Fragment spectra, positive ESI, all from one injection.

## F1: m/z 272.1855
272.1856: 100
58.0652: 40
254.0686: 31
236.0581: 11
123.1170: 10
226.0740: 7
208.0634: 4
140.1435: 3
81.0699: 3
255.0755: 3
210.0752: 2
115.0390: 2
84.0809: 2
C14H26NO4+; most likely C14H25NO4 as [M+H]+. No structure assigned. Confidence 0.99.
Peak assignments: m/z 272.1856 C14H26NO4+ precursor | m/z 140.1435 C9H18N+ | m/z 123.1170 C9H15+ | m/z 115.0390 C5H7O3+ | m/z 84.0809 C5H10N+ | m/z 81.0699 C6H9+ | m/z 58.0652 C3H8N+
Chance of each structure for C14H25NO4 [M+H]+: CC1(C)CC(OC(=O)CCCC(=O)O)CC(C)(C)N1 0.38 | COC(=O)CCC(=O)OC1CC(C)(C)NC(C)(C)C1 0.30 | CC(CC(=O)OC1CC(C)(C)NC(C)(C)C1)C(=O)O 0.05 | other 0.27

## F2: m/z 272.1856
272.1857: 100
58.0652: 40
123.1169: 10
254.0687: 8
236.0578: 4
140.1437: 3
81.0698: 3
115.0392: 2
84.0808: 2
C14H26NO4+; most likely C14H25NO4 as [M+H]+. No structure assigned. Confidence 0.97.
Peak assignments: m/z 272.1857 C14H26NO4+ precursor | m/z 140.1437 C9H18N+ | m/z 123.1169 C9H15+ | m/z 115.0392 C5H7O3+ | m/z 84.0808 C5H10N+ | m/z 81.0698 C6H9+ | m/z 58.0652 C3H8N+
Chance of each structure for C14H25NO4 [M+H]+: CC1(C)CC(OC(=O)CCCC(=O)O)CC(C)(C)N1 0.38 | COC(=O)CCC(=O)OC1CC(C)(C)NC(C)(C)C1 0.30 | CC(CC(=O)OC1CC(C)(C)NC(C)(C)C1)C(=O)O 0.05 | other 0.27

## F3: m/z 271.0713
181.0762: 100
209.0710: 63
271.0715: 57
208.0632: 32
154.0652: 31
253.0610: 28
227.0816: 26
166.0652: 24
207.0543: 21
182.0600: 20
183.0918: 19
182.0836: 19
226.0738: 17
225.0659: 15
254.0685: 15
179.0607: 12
C14H11N2O4+; most likely C14H10N2O4 as [M+H]+. No structure assigned. Confidence 0.87.
Peak assignments: m/z 271.0715 C14H11N2O4+ precursor | m/z 254.0685 C14H10N2O3+• | m/z 253.0610 C14H9N2O3+ loss of H2O | m/z 227.0816 C13H11N2O2+ loss of CO2 | m/z 226.0738 C13H10N2O2+• | m/z 225.0659 C13H9N2O2+ loss of CH2O2 | m/z 209.0710 C13H9N2O+ loss of CH2O3 | m/z 208.0632 C13H8N2O+• | m/z 183.0918 C12H11N2+ loss of C2O4 | m/z 182.0836 C12H10N2+• | m/z 182.0600 C12H8NO+ loss of C2H3NO3 | m/z 181.0762 C12H9N2+ loss of C2H2O4 | m/z 179.0607 C12H7N2+ loss of C2H4O4 | m/z 166.0652 C12H8N+ | m/z 154.0652 C11H8N+
Chance of each structure for C14H10N2O4 [M+H]+: 5,10-dihydrophenazine-2,7-dicarboxylic acid, O=C(O)c1ccc2c(c1)Nc1ccc(C(=O)O)cc1N2 0.18 | 5,5a-dihydrophenazine-1,6-dicarboxylic acid, O=C(O)C1=CC=CC2=Nc3c(cccc3C(=O)O)NC12 0.12 | 10H-phenazine-1,5-dicarboxylic acid, O=C(O)c1cccc2c1Nc1ccccc1N2C(=O)O 0.06 | 1,10-phenanthroline-1,10-dicarboxylic acid, O=C(O)N1C=CC=c2ccc3c(c21)N(C(=O)O)C=CC=3 0.03 | other 0.61

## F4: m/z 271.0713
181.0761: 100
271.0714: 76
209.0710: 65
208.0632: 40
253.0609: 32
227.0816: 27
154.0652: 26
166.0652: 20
C14H11N2O4+; most likely C14H10N2O4 as [M+H]+. No structure assigned. Confidence 0.86.
Peak assignments: m/z 271.0714 C14H11N2O4+ precursor | m/z 253.0609 C14H9N2O3+ loss of H2O | m/z 227.0816 C13H11N2O2+ loss of CO2 | m/z 209.0710 C13H9N2O+ loss of CH2O3 | m/z 208.0632 C13H8N2O+• | m/z 181.0761 C12H9N2+ loss of C2H2O4 | m/z 166.0652 C12H8N+ | m/z 154.0652 C11H8N+
Chance of each structure for C14H10N2O4 [M+H]+: 5,10-dihydrophenazine-2,7-dicarboxylic acid, O=C(O)c1ccc2c(c1)Nc1ccc(C(=O)O)cc1N2 0.18 | 5,5a-dihydrophenazine-1,6-dicarboxylic acid, O=C(O)C1=CC=CC2=Nc3c(cccc3C(=O)O)NC12 0.12 | 10H-phenazine-1,5-dicarboxylic acid, O=C(O)c1cccc2c1Nc1ccccc1N2C(=O)O 0.06 | 1,10-phenanthroline-1,10-dicarboxylic acid, O=C(O)N1C=CC=c2ccc3c(c21)N(C(=O)O)C=CC=3 0.03 | other 0.61

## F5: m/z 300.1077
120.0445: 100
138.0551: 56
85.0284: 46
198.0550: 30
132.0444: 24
C13H18NO7+; most likely C13H17NO7 as [M+H]+. No structure assigned. Confidence 0.99.
Peak assignments: m/z 198.0550 C12H8NO2+ | m/z 138.0551 C7H8NO2+ | m/z 132.0444 C8H6NO+ | m/z 120.0445 C7H6NO+ | m/z 85.0284 C4H5O2+
Chance of each structure for C13H17NO7 [M+H]+: anthraniloyl-O-glucose, Nc1ccccc1C(=O)OC1OC(CO)C(O)C(O)C1O 0.12 | O=C(O)c1ccccc1NC1OC(CO)C(O)C(O)C1O 0.09 | other 0.79

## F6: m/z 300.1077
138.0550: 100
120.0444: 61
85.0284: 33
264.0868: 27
C13H18NO7+; most likely C13H17NO7 as [M+H]+. No structure assigned. Confidence 1.00.
Peak assignments: m/z 264.0868 C13H14NO5+ loss of 2 H2O | m/z 138.0550 C7H8NO2+ | m/z 120.0444 C7H6NO+ | m/z 85.0284 C4H5O2+
Chance of each structure for C13H17NO7 [M+H]+: anthraniloyl-O-glucose, Nc1ccccc1C(=O)OC1OC(CO)C(O)C(O)C1O 0.12 | O=C(O)c1ccccc1NC1OC(CO)C(O)C(O)C1O 0.09 | other 0.79

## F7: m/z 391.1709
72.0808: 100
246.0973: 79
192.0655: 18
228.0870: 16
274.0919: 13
The ion is C16H27N2O9+. Class: Carboxylic acids and derivatives. Confidence 0.96.
Peak assignments: m/z 274.0919 C11H16NO7+ | m/z 246.0973 C10H16NO6+ | m/z 228.0870 C10H14NO5+ | m/z 192.0655 C10H10NO3+ | m/z 72.0808 C4H10N+

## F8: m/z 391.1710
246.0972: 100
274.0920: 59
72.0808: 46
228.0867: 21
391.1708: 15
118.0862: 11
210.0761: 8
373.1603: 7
C16H27N2O9+; most likely C16H26N2O9 as [M+H]+. No structure assigned. Confidence 0.88.
Peak assignments: m/z 391.1708 C16H27N2O9+ precursor | m/z 373.1603 C16H25N2O8+ loss of H2O | m/z 274.0920 C11H16NO7+ | m/z 246.0972 C10H16NO6+ | m/z 228.0867 C10H14NO5+ | m/z 210.0761 C10H12NO4+ | m/z 118.0862 C5H12NO2+ | m/z 72.0808 C4H10N+

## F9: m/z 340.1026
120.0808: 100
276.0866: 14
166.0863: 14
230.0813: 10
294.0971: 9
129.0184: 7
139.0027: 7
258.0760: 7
The ion is C15H18NO8+. Class: Carboxylic acids and derivatives. Confidence 1.00.
Peak assignments: m/z 294.0971 C14H16NO6+ loss of CH2O2 | m/z 276.0866 C14H14NO5+ loss of CH2O2 + H2O | m/z 258.0760 C14H12NO4+ loss of CH6O4 | m/z 230.0813 C13H12NO3+ | m/z 166.0863 C9H12NO2+ | m/z 129.0184 C5H5O4+ | m/z 120.0808 C8H10N+

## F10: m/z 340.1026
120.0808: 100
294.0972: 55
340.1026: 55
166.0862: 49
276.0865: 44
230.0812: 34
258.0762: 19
The ion is C15H18NO8+. Class: Carboxylic acids and derivatives. Confidence 1.00.
Peak assignments: m/z 340.1026 C15H18NO8+ precursor | m/z 294.0972 C14H16NO6+ loss of CH2O2 | m/z 276.0865 C14H14NO5+ loss of CH2O2 + H2O | m/z 258.0762 C14H12NO4+ loss of CH6O4 | m/z 230.0812 C13H12NO3+ | m/z 166.0862 C9H12NO2+ | m/z 120.0808 C8H10N+

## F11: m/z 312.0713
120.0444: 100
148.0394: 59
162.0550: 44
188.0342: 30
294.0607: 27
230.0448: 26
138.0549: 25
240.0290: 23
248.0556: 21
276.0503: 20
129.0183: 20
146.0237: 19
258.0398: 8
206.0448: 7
C13H14NO8+; most likely C13H13NO8 as [M+H]+. No structure assigned. Class: Benzene and substituted derivatives. Confidence 0.83.
Peak assignments: m/z 294.0607 C13H12NO7+ loss of H2O | m/z 276.0503 C13H10NO6+ loss of 2 H2O | m/z 258.0398 C13H8NO5+ loss of 3 H2O | m/z 248.0556 C12H10NO5+ loss of CH2O2 + H2O | m/z 230.0448 C12H8NO4+ loss of CH6O4 | m/z 206.0448 C10H8NO4+ | m/z 188.0342 C10H6NO3+ | m/z 162.0550 C9H8NO2+ | m/z 148.0394 C8H6NO2+ | m/z 138.0549 C7H8NO2+ | m/z 129.0183 C5H5O4+ | m/z 120.0444 C7H6NO+
Chance of each structure for C13H13NO8 [M+H]+: O=C(O)CC(O)(CC(=O)Nc1ccccc1C(=O)O)C(=O)O (in silico) 0.16 | O=C(O)CC(O)(CC(=O)O)C(=O)Nc1ccccc1C(=O)O (in silico) 0.06 | other 0.78

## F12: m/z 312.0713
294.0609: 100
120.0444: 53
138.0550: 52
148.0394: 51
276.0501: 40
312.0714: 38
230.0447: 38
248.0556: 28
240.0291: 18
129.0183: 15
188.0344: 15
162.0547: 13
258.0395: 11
C13H14NO8+; most likely C13H13NO8 as [M+H]+. No structure assigned. Confidence 0.83.
Peak assignments: m/z 312.0714 C13H14NO8+ precursor | m/z 294.0609 C13H12NO7+ loss of H2O | m/z 276.0501 C13H10NO6+ loss of 2 H2O | m/z 258.0395 C13H8NO5+ loss of 3 H2O | m/z 248.0556 C12H10NO5+ loss of CH2O2 + H2O | m/z 230.0447 C12H8NO4+ loss of CH6O4 | m/z 188.0344 C10H6NO3+ | m/z 162.0547 C9H8NO2+ | m/z 148.0394 C8H6NO2+ | m/z 138.0550 C7H8NO2+ | m/z 129.0183 C5H5O4+ | m/z 120.0444 C7H6NO+
Chance of each structure for C13H13NO8 [M+H]+: O=C(O)CC(O)(CC(=O)Nc1ccccc1C(=O)O)C(=O)O (in silico) 0.16 | O=C(O)CC(O)(CC(=O)O)C(=O)Nc1ccccc1C(=O)O (in silico) 0.06 | other 0.78
